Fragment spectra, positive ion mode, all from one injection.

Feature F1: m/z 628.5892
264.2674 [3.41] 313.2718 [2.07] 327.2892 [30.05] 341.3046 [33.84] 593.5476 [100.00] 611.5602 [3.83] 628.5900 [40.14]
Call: Fragments are those of a diacylglycerol. Mass fits DG 17:0_18:0, C38H74O5, as [M+NH4]+. Eluted at 517 s.
Peak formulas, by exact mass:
  327.2892 C20H39O3+
  341.3046 C21H41O3+
  593.5476 C38H73O4+ (loss of H2O + NH3)
  628.5900 C38H78NO5+ (precursor)

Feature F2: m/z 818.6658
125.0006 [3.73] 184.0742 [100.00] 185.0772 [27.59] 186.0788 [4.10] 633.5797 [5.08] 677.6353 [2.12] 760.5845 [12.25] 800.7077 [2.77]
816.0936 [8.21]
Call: Likely formula C46H92NO8P ([M+H]+, ion C46H93NO8P+). Likely class: Glycerophospholipids. Eluted at 520 s.
Peak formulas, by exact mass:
  184.0742 C5H15NO4P+
  633.5797 C41H77O4+
  760.5845 C42H83NO8P+ (loss of C4H10)

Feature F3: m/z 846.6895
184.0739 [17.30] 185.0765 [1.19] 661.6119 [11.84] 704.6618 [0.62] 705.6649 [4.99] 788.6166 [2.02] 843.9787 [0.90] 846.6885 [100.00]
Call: Precursor ion composition C48H97NO8P+; no structure assigned. Eluted at 553 s.
Peak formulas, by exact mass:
  184.0739 C5H15NO4P+
  661.6119 C43H81O4+
  788.6166 C44H87NO8P+ (loss of C4H10)
  846.6885 C48H97NO8P+ (precursor)

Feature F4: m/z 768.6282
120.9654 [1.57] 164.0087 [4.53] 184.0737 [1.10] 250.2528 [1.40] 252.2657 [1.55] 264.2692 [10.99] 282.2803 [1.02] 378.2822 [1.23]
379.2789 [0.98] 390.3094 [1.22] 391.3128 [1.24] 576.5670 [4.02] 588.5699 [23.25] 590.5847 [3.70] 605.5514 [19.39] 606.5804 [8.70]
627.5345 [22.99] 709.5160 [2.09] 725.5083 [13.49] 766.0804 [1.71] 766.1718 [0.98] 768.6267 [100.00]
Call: hexosylceramide; HexCer 18:1;O2/21:1; C45H85NO8; [M+H]+. Eluted at 452 s.
Peak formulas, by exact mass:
  250.2528 C17H32N+
  264.2692 C18H34N+
  282.2803 C18H36NO+
  576.5670 C38H74NO2+
  588.5699 C39H74NO2+
  590.5847 C39H76NO2+
  605.5514 C39H73O4+
  606.5804 C39H76NO3+

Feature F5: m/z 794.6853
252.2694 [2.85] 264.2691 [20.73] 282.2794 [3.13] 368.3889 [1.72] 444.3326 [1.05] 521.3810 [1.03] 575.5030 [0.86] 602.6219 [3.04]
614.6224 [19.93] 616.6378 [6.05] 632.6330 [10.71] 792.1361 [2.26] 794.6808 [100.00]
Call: Likely formula C48H93NO8 ([M+H-H2O]+, ion C48H92NO7+). Likely class: Sphingolipids. Eluted at 503 s.
Peak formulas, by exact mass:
  252.2694 C17H34N+
  264.2691 C18H34N+
  282.2794 C18H36NO+
  368.3889 C24H50NO+
  444.3326 C24H46NO6+
  575.5030 C37H67O4+
  602.6219 C41H80NO+
  614.6224 C42H80NO+
  616.6378 C42H82NO+
  632.6330 C42H82NO2+
  794.6808 C48H92NO7+ (precursor)

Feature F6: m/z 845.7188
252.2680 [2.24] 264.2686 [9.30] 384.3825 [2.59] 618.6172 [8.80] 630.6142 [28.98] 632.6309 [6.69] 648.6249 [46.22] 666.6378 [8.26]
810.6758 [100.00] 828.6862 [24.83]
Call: Likely formula C48H93NO9 ([M+NH4]+, ion C48H97N2O9+). Eluted at 498 s.
Peak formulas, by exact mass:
  264.2686 C18H34N+
  618.6172 C41H80NO2+
  632.6309 C42H82NO2+
  648.6249 C42H82NO3+
  666.6378 C42H84NO4+
  810.6758 C48H92NO8+ (loss of H2O + NH3)
  828.6862 C48H94NO9+ (loss of NH3)

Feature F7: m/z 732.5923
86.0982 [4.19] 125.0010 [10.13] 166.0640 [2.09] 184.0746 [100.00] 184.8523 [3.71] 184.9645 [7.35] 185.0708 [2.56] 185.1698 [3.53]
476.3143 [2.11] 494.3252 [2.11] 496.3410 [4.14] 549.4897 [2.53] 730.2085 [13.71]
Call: ether phosphatidylcholine; PC O-33:1; C41H82NO7P; [M+H]+. Eluted at 376 s.
Peak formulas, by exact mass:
  125.0010 C2H6O4P+
  496.3410 C24H51NO7P+

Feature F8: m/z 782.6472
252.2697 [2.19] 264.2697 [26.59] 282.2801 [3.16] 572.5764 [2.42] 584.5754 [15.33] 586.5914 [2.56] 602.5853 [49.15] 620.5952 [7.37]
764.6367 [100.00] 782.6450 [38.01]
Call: Ion formula C46H88NO8+; adduct and structure open. Likely class: Sphingolipids. Eluted at 447 s.
Peak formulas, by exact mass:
  264.2697 C18H34N+
  584.5754 C40H74NO+
  602.5853 C40H76NO2+
  620.5952 C40H78NO3+
  764.6367 C46H86NO7+ (loss of H2O)
  782.6450 C46H88NO8+ (precursor)

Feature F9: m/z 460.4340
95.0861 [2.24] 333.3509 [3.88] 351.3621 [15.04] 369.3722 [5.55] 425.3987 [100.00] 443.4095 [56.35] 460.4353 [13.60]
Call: Likely formula C27H54O4 ([M+NH4]+, ion C27H58NO4+). Eluted at 386 s.
Peak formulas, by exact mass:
  351.3621 C24H47O+
  369.3722 C24H49O2+ (loss of C3H9NO2)
  425.3987 C27H53O3+ (loss of H2O + NH3)
  443.4095 C27H55O4+ (loss of NH3)
  460.4353 C27H58NO4+ (precursor)

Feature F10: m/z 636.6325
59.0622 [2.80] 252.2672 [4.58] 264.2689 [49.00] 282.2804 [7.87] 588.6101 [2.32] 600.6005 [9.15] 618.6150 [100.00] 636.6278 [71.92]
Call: Likely formula C41H81NO3 ([M+H]+, ion C41H82NO3+). Likely class: Sphingolipids. Eluted at 493 s.
Peak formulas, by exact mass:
  252.2672 C17H34N+
  264.2689 C18H34N+
  282.2804 C18H36NO+
  618.6150 C41H80NO2+ (loss of H2O)
  636.6278 C41H82NO3+ (precursor)

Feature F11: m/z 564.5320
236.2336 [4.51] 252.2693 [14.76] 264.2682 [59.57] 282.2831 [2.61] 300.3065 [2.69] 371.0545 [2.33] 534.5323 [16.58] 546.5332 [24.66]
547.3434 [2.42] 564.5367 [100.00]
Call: Level 3: Cer 18:1;O2/18:1 | C36H69NO3 | [M+H]+. Eluted at 400 s.
Peak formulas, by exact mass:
  252.2693 C17H34N+
  264.2682 C18H34N+
  564.5367 C36H70NO3+ (precursor)

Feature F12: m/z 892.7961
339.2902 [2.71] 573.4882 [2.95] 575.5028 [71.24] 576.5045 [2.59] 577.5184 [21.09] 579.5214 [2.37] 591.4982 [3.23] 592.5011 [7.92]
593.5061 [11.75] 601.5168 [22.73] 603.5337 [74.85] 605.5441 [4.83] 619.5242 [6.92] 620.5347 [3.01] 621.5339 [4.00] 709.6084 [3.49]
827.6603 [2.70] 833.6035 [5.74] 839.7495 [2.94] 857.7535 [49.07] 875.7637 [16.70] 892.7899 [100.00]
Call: Likely formula C55H102O7 ([M+NH4]+, ion C55H106NO7+). Likely class: Glycerolipids. Eluted at 572 s.
Peak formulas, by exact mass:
  575.5028 C37H67O4+
  577.5184 C37H69O4+
  591.4982 C37H67O5+
  603.5337 C39H71O4+
  857.7535 C55H101O6+ (loss of H2O + NH3)
  875.7637 C55H103O7+ (loss of NH3)
  892.7899 C55H106NO7+ (precursor)

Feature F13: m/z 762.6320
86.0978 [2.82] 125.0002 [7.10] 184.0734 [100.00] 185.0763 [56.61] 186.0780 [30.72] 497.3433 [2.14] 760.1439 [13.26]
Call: Level 3: PC O-35:0 | C43H88NO7P | [M+H]+. Eluted at 411 s.
Peak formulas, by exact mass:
  125.0002 C2H6O4P+
  184.0734 C5H15NO4P+

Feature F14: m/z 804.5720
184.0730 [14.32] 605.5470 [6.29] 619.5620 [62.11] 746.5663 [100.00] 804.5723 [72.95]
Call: [M+H]+ of PS 37:1, C43H82NO10P (rule-based lipid annotation). Eluted at 402 s.
Peak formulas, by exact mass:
  746.5663 C41H81NO8P+ (loss of C2H2O2)
  804.5723 C43H83NO10P+ (precursor)

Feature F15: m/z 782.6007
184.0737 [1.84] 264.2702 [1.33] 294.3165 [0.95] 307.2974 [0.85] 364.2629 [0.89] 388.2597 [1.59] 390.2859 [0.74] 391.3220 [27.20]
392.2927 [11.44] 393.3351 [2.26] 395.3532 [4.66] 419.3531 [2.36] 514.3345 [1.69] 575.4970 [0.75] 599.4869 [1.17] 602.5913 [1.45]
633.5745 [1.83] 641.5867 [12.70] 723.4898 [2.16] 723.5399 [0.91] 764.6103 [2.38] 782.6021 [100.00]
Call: Ion formula C45H85NO7P+; adduct and structure open. Likely class: Glycerophospholipids. Eluted at 486 s.
Peak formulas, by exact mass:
  184.0737 C5H15NO4P+
  264.2702 C18H34N+
  388.2597 C20H39NO4P+
  391.3220 C25H43O3+
  393.3351 C25H45O3+
  395.3532 C25H47O3+
  419.3531 C27H47O3+
  514.3345 C27H49NO6P+
  602.5913 C40H76NO2+
  641.5867 C43H77O3+
  782.6021 C45H85NO7P+ (precursor)

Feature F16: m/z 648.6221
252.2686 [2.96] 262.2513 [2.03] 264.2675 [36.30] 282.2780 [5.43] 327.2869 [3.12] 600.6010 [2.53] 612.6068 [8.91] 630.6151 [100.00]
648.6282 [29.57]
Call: Likely formula C42H81NO3 ([M+H]+, ion C42H82NO3+). Likely class: Sphingolipids. Eluted at 480 s.
Peak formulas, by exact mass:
  264.2675 C18H34N+
  282.2780 C18H36NO+
  612.6068 C42H78NO+ (loss of 2 H2O)
  630.6151 C42H80NO2+ (loss of H2O)
  648.6282 C42H82NO3+ (precursor)

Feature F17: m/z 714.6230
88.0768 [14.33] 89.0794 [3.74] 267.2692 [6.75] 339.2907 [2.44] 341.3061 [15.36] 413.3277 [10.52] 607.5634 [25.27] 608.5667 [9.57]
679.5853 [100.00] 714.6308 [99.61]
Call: Ion formula C42H84NO7+; adduct and structure open. Likely class: Glycerolipids. Eluted at 536 s.
Peak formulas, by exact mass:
  267.2692 C18H35O+
  341.3061 C21H41O3+
  413.3277 C24H45O5+
  607.5634 C39H75O4+
  679.5853 C42H79O6+ (loss of H2O + NH3)
  714.6308 C42H84NO7+ (precursor)

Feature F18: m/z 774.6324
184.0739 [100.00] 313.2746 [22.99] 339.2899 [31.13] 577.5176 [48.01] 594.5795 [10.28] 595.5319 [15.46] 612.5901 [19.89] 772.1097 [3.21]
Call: Level 3: PC O-36:1 | C44H88NO7P | [M+H]+. Eluted at 427 s.
Peak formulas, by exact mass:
  184.0739 C5H15NO4P+
  313.2746 C19H37O3+
  339.2899 C21H39O3+
  577.5176 C37H69O4+

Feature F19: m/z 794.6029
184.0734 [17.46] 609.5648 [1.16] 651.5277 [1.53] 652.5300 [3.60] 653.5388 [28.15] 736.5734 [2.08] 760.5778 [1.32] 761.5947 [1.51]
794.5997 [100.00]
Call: ether phosphatidylcholine; PC O-38:5; C46H84NO7P; [M+H]+. Sum composition; the individual chains are not resolved. Eluted at 413 s.
Peak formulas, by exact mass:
  184.0734 C5H15NO4P+
  609.5648 C42H73O2+
  652.5300 C35H75NO7P+
  794.5997 C46H85NO7P+ (precursor)

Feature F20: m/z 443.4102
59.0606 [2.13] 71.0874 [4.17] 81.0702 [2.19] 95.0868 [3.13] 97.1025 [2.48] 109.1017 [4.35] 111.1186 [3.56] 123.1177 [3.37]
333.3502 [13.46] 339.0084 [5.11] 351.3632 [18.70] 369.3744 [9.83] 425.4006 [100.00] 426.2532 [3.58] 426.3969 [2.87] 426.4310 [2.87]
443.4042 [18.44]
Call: Tentative composition C27H55O4+. Another ion of the same compound would help confirm this. Eluted at 385 s.
Peak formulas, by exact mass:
  109.1017 C8H13+
  333.3502 C24H45+
  351.3632 C24H47O+ (loss of C3H8O3)
  369.3744 C24H49O2+ (loss of C3H6O2)
  425.4006 C27H53O3+ (loss of H2O)

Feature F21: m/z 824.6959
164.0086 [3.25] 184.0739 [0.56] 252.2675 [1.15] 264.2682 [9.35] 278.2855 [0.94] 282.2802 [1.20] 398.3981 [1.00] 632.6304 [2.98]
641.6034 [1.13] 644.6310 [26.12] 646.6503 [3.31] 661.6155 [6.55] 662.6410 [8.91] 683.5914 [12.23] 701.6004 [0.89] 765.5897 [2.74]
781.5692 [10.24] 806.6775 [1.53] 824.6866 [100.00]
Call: hexosylceramide; HexCer 18:1;O2/25:1; C49H93NO8; [M+H]+. Eluted at 513 s.
Peak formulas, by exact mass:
  252.2675 C17H34N+
  264.2682 C18H34N+
  282.2802 C18H36NO+
  632.6304 C42H82NO2+
  641.6034 C40H81O5+
  644.6310 C43H82NO2+
  646.6503 C43H84NO2+
  661.6155 C43H81O4+
  662.6410 C43H84NO3+

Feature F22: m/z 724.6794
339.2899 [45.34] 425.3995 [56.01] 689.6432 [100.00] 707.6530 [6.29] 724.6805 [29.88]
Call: Likely formula C45H86O5 ([M+NH4]+, ion C45H90NO5+). Likely class: Glycerolipids. Eluted at 584 s.
Peak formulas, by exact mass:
  339.2899 C21H39O3+
  425.3995 C27H53O3+
  689.6432 C45H85O4+ (loss of H2O + NH3)
  707.6530 C45H87O5+ (loss of NH3)
  724.6805 C45H90NO5+ (precursor)

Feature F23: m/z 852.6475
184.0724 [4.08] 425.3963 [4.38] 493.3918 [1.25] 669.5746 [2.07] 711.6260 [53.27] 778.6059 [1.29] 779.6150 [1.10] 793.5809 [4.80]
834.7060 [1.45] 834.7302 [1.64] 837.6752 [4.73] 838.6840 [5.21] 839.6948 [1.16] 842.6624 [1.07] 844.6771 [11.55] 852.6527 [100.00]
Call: Ion formula C49H91NO8P+; adduct and structure open. Eluted at 521 s.
Peak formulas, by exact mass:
  184.0724 C5H15NO4P+
  425.3963 C27H53O3+
  711.6260 C47H83O4+
  793.5809 C46H82O8P+ (loss of C3H9N)
  852.6527 C49H91NO8P+ (precursor)

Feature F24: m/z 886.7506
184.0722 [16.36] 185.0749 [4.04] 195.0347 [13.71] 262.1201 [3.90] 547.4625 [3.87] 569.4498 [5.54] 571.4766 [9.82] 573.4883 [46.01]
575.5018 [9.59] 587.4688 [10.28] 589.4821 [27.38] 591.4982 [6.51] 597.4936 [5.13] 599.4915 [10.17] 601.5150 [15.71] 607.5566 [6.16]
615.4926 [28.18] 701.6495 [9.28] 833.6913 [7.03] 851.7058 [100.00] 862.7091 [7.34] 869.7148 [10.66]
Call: Tentative composition C55H100NO7+. Eluted at 534 s.
Peak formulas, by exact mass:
  571.4766 C37H63O4+
  573.4883 C37H65O4+
  575.5018 C37H67O4+
  587.4688 C37H63O5+
  589.4821 C37H65O5+
  591.4982 C37H67O5+
  597.4936 C39H65O4+
  599.4915 C35H67O7+
  601.5150 C39H69O4+
  701.6495 C46H85O4+
  851.7058 C55H95O6+ (loss of H2O + NH3)

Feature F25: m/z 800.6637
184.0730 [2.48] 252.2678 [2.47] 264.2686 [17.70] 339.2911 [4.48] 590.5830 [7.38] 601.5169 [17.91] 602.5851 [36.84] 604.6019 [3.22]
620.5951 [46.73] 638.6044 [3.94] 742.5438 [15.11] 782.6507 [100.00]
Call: Ion formula C46H90NO9+; adduct and structure open. Likely class: Fatty Acyls. Eluted at 397 s.
Peak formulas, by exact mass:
  264.2686 C18H34N+
  339.2911 C21H39O3+
  590.5830 C39H76NO2+
  602.5851 C40H76NO2+
  620.5951 C40H78NO3+
  782.6507 C46H88NO8+ (loss of H2O)

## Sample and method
Sample origin: Mus musculus
Sample: material: sciatic nerve; method: QTOF positive mode; time: 36 weeks of age; treatment: control diet; strain: BTBR; genotype: ob/+ heterozygote
Dataset: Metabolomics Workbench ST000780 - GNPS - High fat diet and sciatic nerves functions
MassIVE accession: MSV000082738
